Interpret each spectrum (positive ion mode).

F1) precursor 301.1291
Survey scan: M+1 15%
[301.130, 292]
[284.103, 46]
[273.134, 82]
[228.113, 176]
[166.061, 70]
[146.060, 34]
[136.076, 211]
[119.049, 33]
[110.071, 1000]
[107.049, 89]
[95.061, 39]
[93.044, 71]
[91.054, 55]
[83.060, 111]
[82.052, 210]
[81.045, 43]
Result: Main product ions: 228.113 C13H14N3O+, 136.076 C8H10NO+, 110.071 C5H8N3+. Likely formula C15H16N4O3 ([M+H]+, ion C15H17N4O3+). Class: Carboxylic acids and derivatives. It comes off at 280 s. Collision energy 50.
Chance of each structure: O=C1NC(Cc2cnc[nH]2)C(=O)NC1Cc1ccc(O)cc1 as [M+H]+ (in silico), p=19%; YH dipeptide, NC(Cc1ccc(O)cc1)C(=O)NC(Cc1cnc[nH]1)C(=O)O as [M+H-H2O]+, p=5%; not listed, p=76%

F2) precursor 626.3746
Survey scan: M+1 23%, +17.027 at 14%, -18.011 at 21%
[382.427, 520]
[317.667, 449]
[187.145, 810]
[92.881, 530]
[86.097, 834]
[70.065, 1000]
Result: Unassigned. It comes off at 280 s. Collision energy 50.

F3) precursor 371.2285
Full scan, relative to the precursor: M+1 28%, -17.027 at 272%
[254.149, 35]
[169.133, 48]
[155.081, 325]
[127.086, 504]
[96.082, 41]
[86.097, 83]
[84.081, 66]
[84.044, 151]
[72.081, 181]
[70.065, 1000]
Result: Main product ions: 155.081 C7H11N2O2+, 127.086 C6H11N2O+, 72.081 C4H10N+, 70.065 C4H8N+. Likely formula C17H30N4O5 ([M+H]+, ion C17H31N4O5+). Class: Polypeptides. It comes off at 280 s. Collision energy 50.
Chance of each structure for C17H30N4O5 [M+H]+: CC(C)C(NC(=O)C(NC(=O)C1CCCN1C(=O)CN)C(C)C)C(=O)O (in silico), p=22%; not listed, p=78%

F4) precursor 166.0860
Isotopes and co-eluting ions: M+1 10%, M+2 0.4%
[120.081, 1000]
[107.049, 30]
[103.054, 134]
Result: Peaks explained: 120.081 C8H10N+, 107.049 C7H7O+, 103.054 C8H7+. [M+H]+ of Phenylalanine (C9H11NO2); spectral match. O=C(O)C(N)Cc1ccccc1 No standard was run, so an isomer is possible. It comes off at 280 s. Collision energy 50.

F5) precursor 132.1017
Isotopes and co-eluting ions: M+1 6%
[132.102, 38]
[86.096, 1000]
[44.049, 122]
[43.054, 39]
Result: Losses: CH2O2 (formic acid (or H2O + CO)) to 86.096, C4H8O2 (C4H8O2) to 44.049. Characteristic ions: 86.096 leucine/isoleucine immonium. Tentative: Leucine (C6H13NO2, [M+H]+), CC(C)CC(N)C(=O)O, or a close isomer. Ambiguous: Norleucine (CCCCC(N)C(=O)O) fits too. It comes off at 280 s. Collision energy 50.

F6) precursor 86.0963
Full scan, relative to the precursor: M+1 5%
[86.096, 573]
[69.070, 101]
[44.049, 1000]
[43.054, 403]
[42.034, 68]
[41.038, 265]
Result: Ion formula C5H12N+; adduct and structure open. Possibly formed in the source. It comes off at 280 s. Collision energy 50.

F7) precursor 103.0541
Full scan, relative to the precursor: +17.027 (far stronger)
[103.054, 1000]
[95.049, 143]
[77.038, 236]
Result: Ion formula C8H7+; adduct and structure open. It comes off at 281 s. Collision energy 50.

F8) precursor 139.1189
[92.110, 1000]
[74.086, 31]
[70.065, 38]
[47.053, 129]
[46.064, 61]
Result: No annotation. It comes off at 281 s. Collision energy 50.

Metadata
Source: Escherichia coli
MS platform: Thermo Orbitrap Exploris 240
Time: 0 h
Strain: clinical isolate
Material: culture supernatant
Dose: 4x MIC
Data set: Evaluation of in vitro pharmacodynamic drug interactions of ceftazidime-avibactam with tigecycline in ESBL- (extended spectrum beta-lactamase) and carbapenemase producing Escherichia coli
